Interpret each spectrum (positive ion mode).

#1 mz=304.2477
81.070 10
93.070 8
95.050 8
95.086 8
97.065 11
98.097 77 C6H12N+
99.044 13
107.086 9
109.065 10
116.107 47 C6H14NO+
121.101 8
130.123 61 C7H16NO+
137.060 11
163.111 10
181.122 11
210.185 26 C13H24NO+ loss of C3H10O3
228.196 35 C13H26NO2+ loss of C3H8O2
268.226 31 C16H30NO2+ loss of 2 H2O
286.237 366 C16H32NO3+ loss of H2O
287.241 81
288.248 9
304.248 999 C16H34NO4+ precursor
What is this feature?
Likely formula C16H33NO4 ([M+H]+, ion C16H34NO4+). (p = 0.93). Retention time: 2.6 min.
Candidates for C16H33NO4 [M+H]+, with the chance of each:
CC(O)CN(CCCCCCCCCC(=O)O)CC(C)O (in silico) (16%)
something else (84%)

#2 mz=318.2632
81.070 10
83.086 9
95.050 9
98.097 72 C6H12N+
99.044 9
101.060 9
107.049 12
107.086 8
112.112 8
116.107 39 C6H14NO+
130.123 61 C7H16NO+
174.102 10
176.118 44
177.054 8
220.108 21
224.201 26 C14H26NO+ loss of C3H10O3
242.211 34 C14H28NO2+ loss of C3H8O2
282.242 27 C17H32NO2+ loss of 2 H2O
283.246 8
300.253 355 C17H34NO3+ loss of H2O
301.256 89
318.263 999 C17H36NO4+ precursor
Which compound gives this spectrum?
Likely formula C17H35NO4 ([M+H]+, ion C17H36NO4+). (p = 0.82). Retention time: 2.9 min.

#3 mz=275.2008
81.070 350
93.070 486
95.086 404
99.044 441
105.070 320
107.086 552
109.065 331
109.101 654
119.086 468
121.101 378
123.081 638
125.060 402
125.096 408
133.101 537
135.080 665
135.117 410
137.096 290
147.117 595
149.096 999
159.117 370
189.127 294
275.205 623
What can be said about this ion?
No annotation. Retention time: 3.0 min.

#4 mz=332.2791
81.070 20 C6H9+
85.065 16 C5H9O+
93.070 20 C7H9+
95.086 17 C7H11+
98.097 65 C6H12N+
99.044 27 C5H7O2+
107.086 19 C8H11+
109.065 31 C7H9O+
116.107 37 C6H14NO+
123.080 17
125.096 24
127.075 26 C7H11O2+
130.123 66 C7H16NO+
137.060 48 C8H9O2+
149.059 24
167.070 58
238.216 25 C15H28NO+ loss of C3H10O3
256.226 39 C15H30NO2+ loss of C3H8O2
296.258 25 C18H34NO2+ loss of 2 H2O
314.268 347 C18H36NO3+ loss of H2O
315.272 92
332.279 999 C18H38NO4+ precursor
What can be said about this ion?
Ion formula probably C18H38NO4+. (p = 0.87). Retention time: 3.2 min.

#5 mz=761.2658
79.055 39
81.034 73 C5H5O+
81.070 29
83.050 35
91.055 36
93.071 26
95.050 34
105.070 31
107.049 44 C7H7O+
131.086 30
137.060 38
140.047 33
155.070 44 C8H11O3+
167.070 127 C9H11O3+
181.049 999 C9H9O4+
182.053 110
199.060 49 C9H11O5+
205.086 48 C12H13O3+
325.092 32
330.109 66
343.103 33
383.156 29
What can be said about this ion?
Ion formula C37H45O17+; adduct and structure open. Class: Lignan glycosides. (p = 0.99). Retention time: 3.3 min.

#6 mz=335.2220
81.070 485 C6H9+
85.065 595 C5H9O+
93.070 489 C7H9+
95.049 475 C6H7O+
95.086 706 C7H11+
99.044 598 C5H7O2+
107.086 662 C8H11+
109.065 749 C7H9O+
111.081 501 C7H11O+
119.086 521 C9H11+
121.101 414
123.081 684
125.096 999
133.101 508
135.080 502
137.096 362 C9H13O+
147.117 359 C11H15+
149.096 417
151.112 496 C10H15O+
161.096 390 C11H13O+
317.216 457
335.221 982 C20H31O4+ precursor
Identity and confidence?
Ion formula C20H31O4+; adduct and structure open. (p = 1.00). Retention time: 3.4 min.

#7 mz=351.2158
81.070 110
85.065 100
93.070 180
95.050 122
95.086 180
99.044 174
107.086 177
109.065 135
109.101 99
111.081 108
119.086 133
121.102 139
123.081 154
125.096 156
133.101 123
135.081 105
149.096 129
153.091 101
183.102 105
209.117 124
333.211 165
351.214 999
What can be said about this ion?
Unknown. Retention time: 3.9 min.

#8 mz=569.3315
79.055 127 C6H7+
81.070 233 C6H9+
83.086 239 C6H11+
93.070 178 C7H9+
95.086 240 C7H11+
97.102 702 C7H13+
107.086 313 C8H11+
109.101 482 C8H13+
111.081 128 C7H11O+
119.086 139 C9H11+
125.096 999
135.080 158
153.091 250
171.104 184
173.119 134
189.112 884 C9H17O4+
227.127 662 C12H19O4+
245.137 128 C12H21O5+
381.227 301 C21H33O6+
397.222 219 C21H33O7+
551.321 193 C30H47O9+ loss of H2O
569.328 346 C30H49O10+ precursor
Which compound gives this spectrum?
Level 4: C30H49O10+. Retention time: 5.1 min.

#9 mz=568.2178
81.070 16
89.060 16
93.070 13
95.050 13
95.086 17
97.102 14
105.034 150 C7H5O+
106.037 13
107.086 14
109.101 19
125.096 24
133.101 10
149.060 999 C9H9O2+
150.063 107
189.112 12
193.086 225 C11H13O3+
194.089 30
227.127 14
341.102 11
What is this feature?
Likely formula C30H30O10 ([M+NH4]+, ion C30H34NO10+). (p = 0.91). Retention time: 5.3 min.
Candidates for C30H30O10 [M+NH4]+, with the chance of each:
O=C(OCCOCCOC(=O)c1ccccc1C(=O)OCCOCCOC(=O)c1ccccc1)c1ccccc1 (in silico) (18%)
something else (82%)

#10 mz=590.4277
81.070 74
85.102 198 C6H13+
87.045 141 C4H7O2+
89.060 999
93.070 86 C7H9+
95.086 70
107.086 74
109.101 79
121.065 249 C8H9O+
125.096 83
133.086 685
147.080 106 C10H11O+
149.096 77
165.091 178 C10H13O2+
177.112 193
209.117 65 C12H17O3+
247.205 210 C17H27O+
291.231 301 C19H31O2+
292.235 66
447.259 71 C22H39O9+
573.400 156 C31H57O9+ loss of NH3
574.404 71
What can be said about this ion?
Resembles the [M+NH4]+ spectrum of Nonoxynol-9 (CCCCCCCCCc1ccc(OCCOCCOCCOCCOCCOCCOCCOCCOCCO)cc1, m/z 634.4525); the precursor differs by -C2H4O. So [M+NH4]+ of C31H56O9. The formula is firmer than the structure. Retention time: 5.4 min.

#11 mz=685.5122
81.070 33
83.086 46 C6H11+
85.102 233 C6H13+
87.045 112 C4H7O2+
89.060 999 C4H9O2+
90.063 40
95.086 35
97.102 70 C7H13+
99.117 33
107.086 31
109.101 37
111.117 31
117.091 97 C6H13O2+
125.096 69
131.070 31
133.086 579
134.089 41
177.112 154 C8H17O4+
189.112 54 C9H17O4+
227.127 89 C12H19O4+
415.232 30
447.347 36
Best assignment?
Likely formula C35H72O12 ([M+H]+, ion C35H73O12+). Class: Organooxygen compounds. (p = 0.92). Retention time: 5.5 min.
Candidates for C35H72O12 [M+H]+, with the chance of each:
CCCCCCCCCCCCCOCCOCCOCCOCCOCCOCCOCCOCCOCCOCCOCCO (30%)
CC(C)CCCCCCCCCCOCCOCCOCCOCCOCCOCCOCCOCCOCCOCCOCCO (9%)
CCCCCCC(C)CCCCCOCCOCCOCCOCCOCCOCCOCCOCCOCCOCCOCCO (in silico) (3%)
something else (58%)

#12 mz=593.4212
81.070 241 C6H9+
83.086 131
93.070 179 C7H9+
95.086 439 C7H11+
105.070 182 C8H9+
107.086 286 C8H11+
109.101 251 C8H13+
119.086 244 C9H11+
121.101 237
123.117 122 C9H15+
133.101 235
135.080 156
135.117 160 C10H15+
137.132 153 C10H17+
145.101 144 C11H13+
147.117 172 C11H15+
215.143 117 C15H19O+
229.159 134
435.325 151
575.409 245
576.413 108
593.421 999 C38H57O5+ precursor
What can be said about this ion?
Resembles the [M+H]+ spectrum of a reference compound (C#CCOC(=O)C1(C)CCC2(C)CCC3(C)C(=C2C1)CC(=O)C1C2(C)CCC(OC(C)=O)C(C)(C)C2CCC13C, m/z 551.3731); the precursor differs by +C3H6. Ion C38H57O5+, neutral C38H56O5. The link is tentative. Retention time: 5.6 min.

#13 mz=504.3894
81.071 194
83.087 440
85.102 138 C6H13+
93.071 85
95.087 225
97.066 77
97.102 84 C7H13+
107.087 80
109.103 170
111.082 298
139.077 82
149.023 95 C8H5O3+
157.088 252 C11H11N+•
175.099 490 C11H13NO+•
213.112 999 C11H17O4+
214.115 128
231.127 629 C14H17NO2+•
232.126 78
313.273 852 C19H37O3+
314.277 224
469.352 869 C27H49O6+ loss of H2O + NH3
470.356 341
Identity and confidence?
Ion formula C27H54NO7+; adduct and structure open. Class: Glycerolipids. (p = 1.00). Retention time: 5.8 min.

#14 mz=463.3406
81.070 18
83.086 141 C6H11+
85.102 71 C6H13+
97.102 63 C7H13+
139.148 13
149.023 999 C8H5O3+
150.027 101
157.159 24
167.034 124 C8H7O4+
168.037 12
447.346 20
Best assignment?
Ion formula C28H47O5+; adduct and structure open. (p = 0.99). Retention time: 5.9 min.

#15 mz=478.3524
81.070 112 C6H9+
83.086 87 C6H11+
85.102 120 C6H13+
89.061 14
93.071 10
95.086 125 C7H11+
96.090 10
97.102 51 C7H13+
99.117 14
107.086 14
109.101 19
137.132 231 C10H17+
138.136 31
141.164 15
149.023 999 C8H5O3+
150.027 52
151.076 10
155.143 294 C10H19O+
156.148 32
157.159 21
167.034 104 C8H7O4+
447.346 29
What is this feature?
Ion formula C28H48NO5+; adduct and structure open. (p = 0.95). Retention time: 5.9 min.

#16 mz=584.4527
81.070 657 C6H9+
83.087 261
85.077 409
89.060 421
93.070 356 C7H9+
95.049 301 C6H7O+
95.086 498 C7H11+
103.088 268
107.086 412 C8H11+
109.065 279 C7H9O+
109.101 468 C8H13+
111.081 371 C7H11O+
121.101 278
133.086 322
133.101 313
135.080 289
149.023 570 C8H5O3+
149.096 412
153.091 999
183.101 273 C10H15O3+
209.117 290 C12H17O3+
409.330 333 C25H45O4+
Identity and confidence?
Ion formula C33H62NO7+; adduct and structure open. (p = 0.93). Retention time: 6.0 min.

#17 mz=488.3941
81.071 301 C6H9+
83.087 124
85.102 312 C6H13+
89.060 999
95.086 903 C7H11+
97.102 148 C7H13+
109.065 204 C7H9O+
109.101 188 C8H13+
121.103 106
123.118 108
133.086 434
141.093 113
159.104 217 C11H13N+•
177.114 129
195.122 494 C8H19O5+
215.128 612 C11H19O4+
313.273 800 C19H37O3+
314.276 231
391.342 931 C22H47O5+ loss of C5H7NO
392.344 314
453.357 588 C27H49O5+ loss of H2O + NH3
454.360 216
Best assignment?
Ion formula C27H54NO6+; adduct and structure open. Class: Glycerolipids. (p = 0.93). Retention time: 6.0 min.

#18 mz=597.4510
81.070 657 C6H9+
85.076 554
89.060 275
93.070 342 C7H9+
95.086 999 C7H11+
105.070 352 C8H9+
107.086 477 C8H11+
109.065 285 C7H9O+
109.101 624 C8H13+
119.086 335 C9H11+
121.103 281
123.117 258 C9H15+
133.101 325
135.082 251
137.132 757 C10H17+
145.101 292 C11H13+
151.112 271 C10H15O+
155.143 338 C10H19O+
229.158 266 C16H21O+
453.336 319 C30H45O3+
579.439 372 C38H59O4+ loss of H2O
580.452 249
What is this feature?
Ion formula probably C38H61O5+. Another ion of the same compound would help confirm this. (p = 0.87). Retention time: 6.0 min.

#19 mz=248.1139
95.062 83
97.077 71
110.073 92
111.093 44
112.088 88
120.057 38
122.073 96
124.087 492 C6H10N3+
136.088 72
137.082 573 C6H9N4+
149.083 41
151.099 39
161.082 999 C8H9N4+ loss of C3H5NO2
162.088 78
163.099 39
165.079 109 C9H11NO2+•
165.116 81
179.092 728 C8H11N4O+ loss of C3H3NO
202.108 151 C10H12N5+ loss of CH2O2
207.091 118
207.126 41
220.119 297 C10H14N5O+ loss of CO
Best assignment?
Ion formula probably C11H14N5O2+. (p = 0.61). Retention time: 7.2 min.

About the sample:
Listed for the study as a whole: Homo sapiens, environmental samples
Instrument: Orbitrap (Q-Exactive)
Study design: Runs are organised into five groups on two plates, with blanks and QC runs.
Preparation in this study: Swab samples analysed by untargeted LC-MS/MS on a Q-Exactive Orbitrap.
Material: swab
